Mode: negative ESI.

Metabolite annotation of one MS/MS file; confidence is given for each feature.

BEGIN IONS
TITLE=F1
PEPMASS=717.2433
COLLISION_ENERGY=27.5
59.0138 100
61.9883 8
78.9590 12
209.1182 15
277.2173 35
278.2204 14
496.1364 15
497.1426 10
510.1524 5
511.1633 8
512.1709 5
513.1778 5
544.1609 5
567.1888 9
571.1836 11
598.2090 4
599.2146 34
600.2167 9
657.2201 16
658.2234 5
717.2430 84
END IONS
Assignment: No confident match or formula.

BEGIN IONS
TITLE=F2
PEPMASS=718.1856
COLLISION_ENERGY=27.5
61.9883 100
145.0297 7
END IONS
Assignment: Not annotated.

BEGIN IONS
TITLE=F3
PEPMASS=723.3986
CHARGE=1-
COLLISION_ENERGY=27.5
59.0138 33 C2H3O2-
61.9883 63
71.0138 9 C3H3O2-
78.9591 5
88.9881 7 C2HO4-
101.0246 4 C4H5O3-
209.1178 5 C12H17O3-
471.3110 5 C29H43O5-
501.3218 100 C30H45O6-
502.3252 22
633.3638 5 C35H53O10-
663.3756 17 C36H55O11-
664.3820 4
723.4023 12 C38H59O13- (precursor)
END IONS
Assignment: Ion formula C38H59O13-; adduct and structure open. (p = 0.99)

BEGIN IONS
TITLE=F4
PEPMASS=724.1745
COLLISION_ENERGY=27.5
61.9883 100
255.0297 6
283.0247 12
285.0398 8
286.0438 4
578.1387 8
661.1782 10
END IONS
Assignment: Unknown.

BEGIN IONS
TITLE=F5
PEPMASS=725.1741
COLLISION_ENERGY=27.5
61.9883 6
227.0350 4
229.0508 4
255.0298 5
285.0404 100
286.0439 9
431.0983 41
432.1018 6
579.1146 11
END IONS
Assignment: Unknown.

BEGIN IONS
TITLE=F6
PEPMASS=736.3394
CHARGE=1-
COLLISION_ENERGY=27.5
61.9883 100
514.2889 8 C22H44NO12-
END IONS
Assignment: Formula only (level 4): ion C33H54NO17-; adduct uncertain.

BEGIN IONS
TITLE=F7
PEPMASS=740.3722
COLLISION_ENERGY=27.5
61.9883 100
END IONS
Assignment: No confident match or formula.

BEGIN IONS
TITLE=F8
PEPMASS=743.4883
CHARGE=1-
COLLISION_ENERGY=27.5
61.9882 14
78.9591 24 O3P-
152.9961 29 C3H6O5P-
171.0069 5 C3H8O6P-
255.2330 100 C16H31O2-
256.2346 6
277.2174 39 C18H29O2-
278.2201 8
279.2332 13 C18H31O2-
507.2696 11
743.4883 64 C40H72O10P- (precursor)
END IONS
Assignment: PG 16:0_18:3, C40H73O10P, [M-H]-; phosphatidylglycerol (or its isomer BMP) by its class-specific fragments. Double-bond positions are not determined.

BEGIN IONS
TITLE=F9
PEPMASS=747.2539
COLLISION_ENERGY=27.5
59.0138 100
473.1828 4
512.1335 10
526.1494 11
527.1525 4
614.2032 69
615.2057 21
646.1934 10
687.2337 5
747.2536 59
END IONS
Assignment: Not annotated.

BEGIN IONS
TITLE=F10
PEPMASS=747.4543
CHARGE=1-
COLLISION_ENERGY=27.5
59.0137 15 C2H3O2-
71.0138 21 C3H3O2-
72.9931 6 C2HO3-
75.0087 23 C2H3O3-
85.0295 26 C4H5O2-
87.0088 8 C3H3O3-
95.0139 6 C5H3O2-
99.0088 13 C4H3O3-
113.0245 25 C5H5O3-
209.1182 42 C12H17O3-
255.2327 100 C16H31O2-
256.2359 11
715.4284 89 C37H63O13-
716.4325 23
747.4547 98 C38H67O14- (precursor)
END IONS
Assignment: Likely formula C38H68O14 ([M-H]-, ion C38H67O14-). (p = 0.94)

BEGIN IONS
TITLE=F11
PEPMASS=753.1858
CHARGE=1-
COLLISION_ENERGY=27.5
59.0137 7 C2H3O2-
83.0139 8 C4H3O2-
97.0294 8 C5H5O2-
108.0219 7
109.0297 27 C6H5O2-
121.0298 6 C7H5O2-
123.0454 20 C7H7O2-
125.0246 26 C6H5O3-
133.0296 10 C8H5O2-
137.0246 34 C7H5O3-
149.0248 10 C8H5O3-
151.0403 12 C8H7O3-
161.0246 48 C9H5O3-
161.0611 7 C10H9O2-
175.0398 6 C10H7O3-
177.0194 48 C9H5O4-
179.0350 6 C9H7O4-
187.0406 6 C11H7O3-
189.0198 6
191.0562 8 C7H11O6-
203.0716 16 C12H11O3-
205.0506 11 C11H9O4-
245.0818 20 C14H13O4-
259.0604 6 C14H11O5-
289.0717 100 C15H13O6-
290.0746 9
301.0717 55 C16H13O6-
339.0502 6 C18H11O7-
351.0878 6 C20H15O6-
449.0872 19 C24H17O9-
451.1035 18 C24H19O9-
463.1035 28 C25H19O9-
583.1246 18 C32H23O11-
601.1350 37 C32H25O12-
602.1379 9
753.1787 37 C40H33O15- (precursor)
END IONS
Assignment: Ion formula C40H33O15-; adduct and structure open. Class: Flavonoids. (p = 0.98)

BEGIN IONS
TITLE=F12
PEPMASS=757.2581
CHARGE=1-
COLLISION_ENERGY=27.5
119.0503 92 C8H7O-
120.0537 5
163.0401 100 C9H7O3-
164.0435 6
325.0926 15 C15H17O8-
END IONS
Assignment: Ion formula C34H45O19-; adduct and structure open. (p = 0.99)

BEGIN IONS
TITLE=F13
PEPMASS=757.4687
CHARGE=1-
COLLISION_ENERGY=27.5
78.9591 41 O3P-
152.9960 54 C3H6O5P-
171.0066 6 C3H8O6P-
195.1392 10 C12H19O2-
223.1342 6 C13H19O3-
227.0325 6 C6H12O7P-
253.2172 28 C16H29O2-
255.2330 4 C16H31O2-
275.2020 7 C18H27O2-
293.2122 45 C18H29O3-
294.2147 5
429.2040 5 C21H34O7P-
503.2441 4
521.2516 100 C24H42O10P-
522.2548 14
757.4689 72 C40H70O11P- (precursor)
END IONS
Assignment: Likely formula C40H71O11P ([M-H]-, ion C40H70O11P-). Class: Glycerophospholipids. (p = 0.99)

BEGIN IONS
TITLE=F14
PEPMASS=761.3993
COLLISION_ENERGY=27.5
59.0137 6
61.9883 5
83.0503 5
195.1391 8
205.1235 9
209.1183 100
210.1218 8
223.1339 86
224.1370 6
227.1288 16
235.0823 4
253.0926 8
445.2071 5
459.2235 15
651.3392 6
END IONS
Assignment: No confident match or formula.

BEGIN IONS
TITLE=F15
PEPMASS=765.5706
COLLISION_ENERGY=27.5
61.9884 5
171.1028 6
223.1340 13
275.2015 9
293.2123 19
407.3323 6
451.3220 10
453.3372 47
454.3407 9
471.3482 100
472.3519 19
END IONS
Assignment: Unknown.

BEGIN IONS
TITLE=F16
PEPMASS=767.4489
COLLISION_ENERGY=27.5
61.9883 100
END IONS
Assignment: Unassigned.

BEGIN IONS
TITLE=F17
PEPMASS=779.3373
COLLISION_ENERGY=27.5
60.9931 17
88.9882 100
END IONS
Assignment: Unassigned.

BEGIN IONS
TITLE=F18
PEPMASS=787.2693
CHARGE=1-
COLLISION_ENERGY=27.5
149.0245 26 C8H5O3-
152.0117 5
163.0403 5 C9H7O3-
164.0480 24 C9H8O3-•
179.0714 10 C10H11O3-
193.0142 13 C9H5O5-
208.0377 37 C10H8O5-•
223.0611 100 C11H11O5-
224.0645 6
267.0717 6 C9H15O9-
385.1140 37 C17H21O10-
END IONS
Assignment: Ion formula C35H47O20-; adduct and structure open. (p = 0.94)
